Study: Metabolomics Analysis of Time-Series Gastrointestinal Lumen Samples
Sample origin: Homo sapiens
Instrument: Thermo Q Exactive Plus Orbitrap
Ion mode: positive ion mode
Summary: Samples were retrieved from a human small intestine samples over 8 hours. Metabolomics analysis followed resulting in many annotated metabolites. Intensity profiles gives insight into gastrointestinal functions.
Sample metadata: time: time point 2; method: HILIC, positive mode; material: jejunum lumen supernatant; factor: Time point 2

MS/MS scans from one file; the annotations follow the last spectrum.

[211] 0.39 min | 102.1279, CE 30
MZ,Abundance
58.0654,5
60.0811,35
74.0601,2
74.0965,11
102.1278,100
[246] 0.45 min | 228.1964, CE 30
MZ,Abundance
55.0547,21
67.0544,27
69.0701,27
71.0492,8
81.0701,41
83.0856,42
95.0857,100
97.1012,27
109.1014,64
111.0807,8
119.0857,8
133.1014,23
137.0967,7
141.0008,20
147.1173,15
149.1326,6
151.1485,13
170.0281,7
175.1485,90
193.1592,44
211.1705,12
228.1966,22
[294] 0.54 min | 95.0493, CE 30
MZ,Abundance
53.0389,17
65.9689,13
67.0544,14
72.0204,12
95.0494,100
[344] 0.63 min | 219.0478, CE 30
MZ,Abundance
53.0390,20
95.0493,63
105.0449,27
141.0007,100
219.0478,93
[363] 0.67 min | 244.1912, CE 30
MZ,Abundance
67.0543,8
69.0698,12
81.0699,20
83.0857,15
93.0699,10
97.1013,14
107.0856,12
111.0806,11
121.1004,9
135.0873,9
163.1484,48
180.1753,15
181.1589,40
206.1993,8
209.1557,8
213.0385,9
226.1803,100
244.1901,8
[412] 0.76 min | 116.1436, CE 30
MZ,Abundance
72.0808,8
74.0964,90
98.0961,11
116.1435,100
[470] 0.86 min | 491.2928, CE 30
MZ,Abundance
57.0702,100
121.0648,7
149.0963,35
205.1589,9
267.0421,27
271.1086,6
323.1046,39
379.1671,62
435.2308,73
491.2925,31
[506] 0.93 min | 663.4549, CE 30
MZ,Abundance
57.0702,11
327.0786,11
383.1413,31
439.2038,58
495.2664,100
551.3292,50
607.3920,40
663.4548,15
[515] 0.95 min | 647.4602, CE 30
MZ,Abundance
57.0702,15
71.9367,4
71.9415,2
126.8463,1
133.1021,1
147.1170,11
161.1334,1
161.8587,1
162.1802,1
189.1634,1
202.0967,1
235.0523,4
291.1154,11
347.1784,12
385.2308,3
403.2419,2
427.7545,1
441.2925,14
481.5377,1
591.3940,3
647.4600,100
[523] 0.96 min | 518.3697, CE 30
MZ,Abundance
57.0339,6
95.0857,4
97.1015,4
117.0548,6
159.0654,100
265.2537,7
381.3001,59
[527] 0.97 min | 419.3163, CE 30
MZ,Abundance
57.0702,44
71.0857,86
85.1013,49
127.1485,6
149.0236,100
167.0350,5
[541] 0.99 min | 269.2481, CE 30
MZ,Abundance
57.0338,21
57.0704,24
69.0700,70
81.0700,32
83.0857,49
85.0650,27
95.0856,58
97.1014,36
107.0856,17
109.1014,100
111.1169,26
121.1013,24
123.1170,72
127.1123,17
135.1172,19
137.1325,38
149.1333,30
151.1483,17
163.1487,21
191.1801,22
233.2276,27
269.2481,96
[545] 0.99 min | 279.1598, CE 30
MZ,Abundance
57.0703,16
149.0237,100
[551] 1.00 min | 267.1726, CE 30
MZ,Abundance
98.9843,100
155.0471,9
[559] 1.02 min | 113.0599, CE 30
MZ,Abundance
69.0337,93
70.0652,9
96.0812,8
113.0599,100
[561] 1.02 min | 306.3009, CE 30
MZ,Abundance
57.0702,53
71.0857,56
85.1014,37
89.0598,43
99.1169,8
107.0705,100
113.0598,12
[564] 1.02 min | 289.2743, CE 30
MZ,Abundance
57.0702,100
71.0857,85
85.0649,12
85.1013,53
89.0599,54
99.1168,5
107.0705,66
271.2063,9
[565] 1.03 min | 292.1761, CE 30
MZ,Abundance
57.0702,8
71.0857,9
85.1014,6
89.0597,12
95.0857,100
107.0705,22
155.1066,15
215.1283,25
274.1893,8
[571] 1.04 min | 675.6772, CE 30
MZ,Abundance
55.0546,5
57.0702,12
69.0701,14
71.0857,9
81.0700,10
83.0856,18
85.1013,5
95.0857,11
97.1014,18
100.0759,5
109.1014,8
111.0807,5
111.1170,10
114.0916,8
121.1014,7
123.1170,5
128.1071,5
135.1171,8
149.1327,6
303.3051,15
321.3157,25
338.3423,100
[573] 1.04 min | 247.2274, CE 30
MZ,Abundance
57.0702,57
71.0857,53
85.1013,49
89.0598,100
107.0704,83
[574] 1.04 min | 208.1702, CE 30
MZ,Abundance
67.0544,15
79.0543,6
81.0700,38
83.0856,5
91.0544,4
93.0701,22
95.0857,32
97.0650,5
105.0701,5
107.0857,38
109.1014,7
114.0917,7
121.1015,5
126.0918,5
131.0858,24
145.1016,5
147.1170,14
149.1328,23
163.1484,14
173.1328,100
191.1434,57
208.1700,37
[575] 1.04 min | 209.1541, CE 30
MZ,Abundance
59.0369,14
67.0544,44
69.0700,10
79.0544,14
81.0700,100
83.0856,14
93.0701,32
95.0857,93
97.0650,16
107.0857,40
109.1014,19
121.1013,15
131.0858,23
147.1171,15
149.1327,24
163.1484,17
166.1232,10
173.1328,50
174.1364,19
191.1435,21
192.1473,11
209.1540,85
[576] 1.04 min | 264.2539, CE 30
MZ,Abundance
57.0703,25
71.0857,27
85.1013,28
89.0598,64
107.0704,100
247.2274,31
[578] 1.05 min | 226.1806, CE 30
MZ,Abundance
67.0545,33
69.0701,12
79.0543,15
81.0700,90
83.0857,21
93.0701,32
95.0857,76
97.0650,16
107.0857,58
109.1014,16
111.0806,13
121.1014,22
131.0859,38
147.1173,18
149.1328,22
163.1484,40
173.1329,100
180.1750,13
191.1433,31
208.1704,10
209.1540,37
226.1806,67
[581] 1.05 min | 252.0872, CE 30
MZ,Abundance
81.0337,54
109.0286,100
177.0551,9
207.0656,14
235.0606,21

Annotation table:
211 (102.1279): The ion is C6H16N+. Likely class: Organonitrogen compounds.
246 (228.1964): The ion is C13H26NO2+. Likely class: Fatty Acyls.
294 (95.0493): Peaks explained: 67.0544 C5H7+, 53.0389 C4H5+. The ion is C6H7O+. Estimated probability 0.96.
Possible structures (probability): 12% 2-propa-1,2-dienylcyclopropan-1-one, C=C=CC1CC1=O as [M+H]+; 6% 2-ethynylbut-3-enal, C#CC(C=C)C=O as [M+H]+; 4% 5-Methylfurfuryl alcohol, Cc1ccc(CO)o1 as [M+H-H2O]+; 78% not listed
344 (219.0478): Assigned ions: 141.0007 C6H5O2S+, 95.0493 C6H7O+. Likely formula C12H10O2S ([M+H]+, ion C12H11O2S+). Likely class: Benzene and substituted derivatives. Estimated probability 1.00.
Possible structures for C12H10O2S [M+H]+ (probability): 45% Diphenylsulfone, O=S(=O)(c1ccccc1)c1ccccc1; 55% not listed
363 (244.1912): The ion is C13H26NO3+. Estimated probability 1.00.
412 (116.1436): Likely formula C7H17N ([M+H]+, ion C7H18N+). Likely class: Organonitrogen compounds.
Possible structures for C7H17N [M+H]+ (probability): 37% CCCN(CC)CC; 18% N-methyl-N-propylpropan-1-amine, CCCN(C)CCC; 11% N-methyl-N-propan-2-ylpropan-1-amine, CCCN(C)C(C)C; 34% not listed
470 (491.2928): Likely formula C28H43O5P ([M+H]+, ion C28H44O5P+).
506 (663.4549): Tris(2,4-di-tert-butylphenyl)phosphate, C42H63O4P, [M+H]+, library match (level 2). SMILES CC(C)(C)c1ccc(OP(=O)(Oc2ccc(C(C)(C)C)cc2C(C)(C)C)Oc2ccc(C(C)(C)C)cc2C(C)(C)C)c(C(C)(C)C)c1. Class: Organic acids and derivatives / Organic phosphoric acids and derivatives.
515 (647.4602): Likely formula C42H63O3P ([M+H]+, ion C42H64O3P+). Likely class: Benzene and substituted derivatives. Estimated probability 0.94.
Possible structures for C42H63O3P [M+H]+ (probability): 30% Irgafos 168, CC(C)(C)c1ccc(OP(Oc2ccc(C(C)(C)C)cc2C(C)(C)C)Oc2ccc(C(C)(C)C)cc2C(C)(C)C)c(C(C)(C)C)c1; 7% tris(3,5-ditert-butylphenyl) phosphite, CC(C)(C)c1cc(OP(Oc2cc(C(C)(C)C)cc(C(C)(C)C)c2)Oc2cc(C(C)(C)C)cc(C(C)(C)C)c2)cc(C(C)(C)C)c1; 63% not listed
523 (518.3697): Likely formula C27H48O8 ([M+NH4]+, ion C27H52NO8+). Estimated probability 1.00.
Possible structures for C27H48O8 [M+NH4]+ (probability): 45% 2,3-diacetyloxypropyl 12-acetyloxyoctadecanoate, CCCCCCC(CCCCCCCCCCC(=O)OCC(COC(C)=O)OC(C)=O)OC(C)=O; 7% 1,3-diacetyloxypropan-2-yl 12-acetyloxyoctadecanoate, CCCCCCC(CCCCCCCCCCC(=O)OC(COC(C)=O)COC(C)=O)OC(C)=O; 6% CCCCCCCC(CCCCCCCCCC(=O)OCC(COC(C)=O)OC(C)=O)OC(C)=O; 4% 2,3-diacetyloxypropyl 9-acetyloxyoctadecanoate, CCCCCCCCCC(CCCCCCCC(=O)OCC(COC(C)=O)OC(C)=O)OC(C)=O; 3% 1,3-diacetyloxypropan-2-yl 10-acetyloxyoctadecanoate, CCCCCCCCC(CCCCCCCCC(=O)OC(COC(C)=O)COC(C)=O)OC(C)=O; 35% not listed
527 (419.3163): Peaks explained: 167.0350 C8H7O4+, 149.0236 C8H5O3+, 127.1485 C9H19+, 85.1013 C6H13+, 71.0857 C5H11+, 57.0702 C4H9+. Level 4: C26H43O4+.
541 (269.2481): The ion is C17H33O2+. Estimated probability 1.00.
545 (279.1598): The ion is C16H23O4+. Likely class: Benzene and substituted derivatives.
551 (267.1726): Tributyl phosphate, CCCCOP(=O)(OCCCC)OCCCC; C12H27O4P, [M+H]+. No standard was run.
Possible structures for C12H27O4P [M+H]+ (probability): 91% Tributyl phosphate, CCCCOP(=O)(OCCCC)OCCCC; 9% not listed
559 (113.0599): The ion is C6H9O2+. Estimated probability 1.00.
Possible structures for C6H10O3 [M+H-H2O]+ (probability): 42% (Hydroxyethyl)methacrylate, C=C(C)C(=O)OCCO; 4% 2-hydroxyethyl but-2-enoate, CC=CC(=O)OCCO; 54% not listed
561 (306.3009): Likely formula C17H36O3 ([M+NH4]+, ion C17H40NO3+). Likely class: Organooxygen compounds.
Possible structures for C17H36O3 [M+NH4]+ (probability): 16% 2-(2-tridecoxyethoxy)ethanol, CCCCCCCCCCCCCOCCOCCO; 84% not listed
564 (289.2743): Likely formula C17H36O3 ([M+H]+, ion C17H37O3+). Likely class: Organooxygen compounds. Estimated probability 0.99.
Possible structures for C17H36O3 [M+H]+ (probability): 27% 2-(2-tridecoxyethoxy)ethanol, CCCCCCCCCCCCCOCCOCCO; 73% not listed
565 (292.1761): The ion is C13H26NO6+. Likely class: Carboxylic acids and derivatives.
571 (675.6772): Peaks explained: 338.3423 C22H44NO+, 321.3157 C22H41O+, 97.1014 C7H13+, 83.0856 C6H11+. The ion is C44H87N2O2+. Likely class: Fatty Acyls. Estimated probability 0.99.
573 (247.2274): Fragment formulas: 107.0704 C4H11O3+, 57.0702 C4H9+. The ion is C14H31O3+. Likely class: Organooxygen compounds. Estimated probability 1.00.
574 (208.1702): The ion is C13H22NO+. Estimated probability 0.99.
575 (209.1541): The ion is C13H21O2+.
576 (264.2539): Likely formula C14H30O3 ([M+NH4]+, ion C14H34NO3+).
Possible structures for C14H30O3 [M+NH4]+ (probability): 42% 2-(2-decoxyethoxy)ethanol, CCCCCCCCCCOCCOCCO; 5% 2-[2-(8-methylnonoxy)ethoxy]ethanol, CC(C)CCCCCCCOCCOCCO; 4% 2-[2-(3-methylnonoxy)ethoxy]ethanol, CCCCCCC(C)CCOCCOCCO; 3% 2-[2-(7-methylnonoxy)ethoxy]ethanol, CCC(C)CCCCCCOCCOCCO; 46% not listed
578 (226.1806): Peaks explained: 173.1329 C13H17+, 163.1484 C12H19+, 131.0859 C10H11+, 107.0857 C8H11+, 95.0857 C7H11+, 81.0700 C6H9+. The ion is C13H24NO2+. Estimated probability 1.00.
581 (252.0872): Neutral formula C12H10O5 ([M+NH4]+); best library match Cirsiumaldehyde, SMILES O=Cc1ccc(COCc2ccc(C=O)o2)o1. Regioisomers cannot be ruled out by MS2.
